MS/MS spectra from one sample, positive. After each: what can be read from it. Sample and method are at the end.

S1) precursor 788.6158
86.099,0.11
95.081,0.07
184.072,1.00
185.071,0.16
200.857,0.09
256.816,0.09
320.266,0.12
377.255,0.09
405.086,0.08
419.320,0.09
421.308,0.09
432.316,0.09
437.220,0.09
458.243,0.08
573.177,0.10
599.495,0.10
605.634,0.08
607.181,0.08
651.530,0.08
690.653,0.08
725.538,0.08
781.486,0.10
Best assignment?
[M+H]+ of PC 36:1, C44H86NO8P (rule-based lipid annotation). tR 8.1 min.
Annotated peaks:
  m/z 184.072 C5H15NO4P+

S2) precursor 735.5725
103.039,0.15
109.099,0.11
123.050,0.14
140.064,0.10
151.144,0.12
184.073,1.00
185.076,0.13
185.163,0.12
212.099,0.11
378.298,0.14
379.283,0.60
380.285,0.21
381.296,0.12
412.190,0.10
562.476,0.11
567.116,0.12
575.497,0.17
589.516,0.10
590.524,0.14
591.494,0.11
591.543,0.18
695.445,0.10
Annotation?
Unknown. tR 8.5 min.

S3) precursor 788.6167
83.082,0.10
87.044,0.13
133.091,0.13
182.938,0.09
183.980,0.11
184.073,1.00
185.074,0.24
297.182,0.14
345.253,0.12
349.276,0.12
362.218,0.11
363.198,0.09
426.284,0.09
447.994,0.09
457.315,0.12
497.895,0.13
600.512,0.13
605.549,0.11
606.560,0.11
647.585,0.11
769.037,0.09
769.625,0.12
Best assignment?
[M+H]+ of PC 36:1, C44H86NO8P (rule-based lipid annotation). Only the total of carbons and double bonds is known. tR 7.8 min.
Annotated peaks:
  m/z 87.044 C4H7O2+
  m/z 184.073 C5H15NO4P+
  m/z 297.182 C13H30O5P+
  m/z 345.253 C19H38O3P+
  m/z 349.276 C22H37O3+
  m/z 600.512 C35H71NO4P+
  m/z 605.549 C39H73O4+

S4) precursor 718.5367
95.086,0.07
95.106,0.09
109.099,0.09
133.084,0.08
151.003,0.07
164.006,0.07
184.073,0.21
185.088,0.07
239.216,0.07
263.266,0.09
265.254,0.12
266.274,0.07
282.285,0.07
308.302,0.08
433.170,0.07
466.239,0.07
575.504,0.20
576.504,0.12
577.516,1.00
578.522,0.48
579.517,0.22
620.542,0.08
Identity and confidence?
The ion is C39H77NO8P+. Likely class: Glycerophospholipids. (p = 1.00). tR 7.3 min.
Annotated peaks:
  m/z 95.086 C7H11+
  m/z 184.073 C5H15NO4P+
  m/z 265.254 C18H33O+
  m/z 575.504 C37H67O4+
  m/z 577.516 C37H69O4+

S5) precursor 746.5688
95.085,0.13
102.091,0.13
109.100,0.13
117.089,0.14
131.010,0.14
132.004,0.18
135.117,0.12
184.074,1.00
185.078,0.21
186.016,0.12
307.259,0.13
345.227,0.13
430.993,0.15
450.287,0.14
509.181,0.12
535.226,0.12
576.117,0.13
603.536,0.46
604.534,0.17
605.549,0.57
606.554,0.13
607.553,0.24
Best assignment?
The ion is C41H81NO8P+. Likely class: Glycerophospholipids. (p = 0.93). tR 8.1 min.
Annotated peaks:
  m/z 95.085 C7H11+
  m/z 102.091 C5H12NO+
  m/z 109.100 C8H13+
  m/z 131.010 CH8O5P+
  m/z 135.117 C10H15+
  m/z 184.074 C5H15NO4P+
  m/z 186.016 C3H9NO6P+
  m/z 603.536 C39H71O4+
  m/z 605.549 C39H73O4+

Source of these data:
Source given for the study: Homo sapiens
Instrument: maXis
Preparation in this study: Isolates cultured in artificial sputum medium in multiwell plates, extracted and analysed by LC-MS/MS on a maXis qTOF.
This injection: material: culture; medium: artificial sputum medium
Data set: CF Strains ASM Media
MassIVE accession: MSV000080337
